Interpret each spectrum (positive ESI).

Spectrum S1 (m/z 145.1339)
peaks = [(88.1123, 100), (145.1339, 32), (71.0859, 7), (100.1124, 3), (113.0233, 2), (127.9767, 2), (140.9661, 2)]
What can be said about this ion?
Ion C7H17N2O+, likely [M+H]+ of C7H16N2O; structure open. (p = 0.99). Elutes at 0.9 min.
Peaks: 71.0859 C5H11+; 88.1123 C5H14N+; 145.1339 C7H17N2O+ precursor

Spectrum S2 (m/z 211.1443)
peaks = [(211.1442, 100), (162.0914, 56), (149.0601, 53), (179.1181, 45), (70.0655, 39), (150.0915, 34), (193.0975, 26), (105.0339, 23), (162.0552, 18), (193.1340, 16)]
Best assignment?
Composition C11H19N2O2+; not identified further. (p = 0.95). Elutes at 0.9 min.
Peaks: 70.0655 C4H8N+; 105.0339 C7H5O+; 150.0915 C9H12NO+; 162.0914 C10H12NO+; 179.1181 C10H15N2O+; 193.1340 C11H17N2O+; 211.1442 C11H19N2O2+ precursor

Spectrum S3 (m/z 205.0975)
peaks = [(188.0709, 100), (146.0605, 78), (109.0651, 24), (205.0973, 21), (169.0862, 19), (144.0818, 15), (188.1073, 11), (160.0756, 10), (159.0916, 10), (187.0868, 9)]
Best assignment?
Ion C11H13N2O2+, likely [M+H]+ of C11H12N2O2; structure open. Class: Indoles and derivatives. (p = 0.99). Elutes at 0.9 min.
Peaks: 109.0651 C7H9O+; 144.0818 C10H10N+; 146.0605 C9H8NO+; 159.0916 C10H11N2+; 160.0756 C10H10NO+; 187.0868 C11H11N2O+; 188.0709 C11H10NO2+; 205.0973 C11H13N2O2+ precursor
Structure candidates for C11H12N2O2 [M+H]+, most likely first: Tryptophan, NC(Cc1c[nH]c2ccccc12)C(=O)O, p=0.40; none of these, p=0.60

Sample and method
Organism: Homo sapiens
MS platform: Q Exactive
Study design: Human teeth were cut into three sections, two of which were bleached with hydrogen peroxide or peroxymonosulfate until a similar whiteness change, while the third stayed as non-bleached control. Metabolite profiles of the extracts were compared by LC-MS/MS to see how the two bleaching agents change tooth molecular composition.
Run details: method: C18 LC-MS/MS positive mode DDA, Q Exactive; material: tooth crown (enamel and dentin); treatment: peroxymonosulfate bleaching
Dataset: phase 3 300 human teeth samples
Tags: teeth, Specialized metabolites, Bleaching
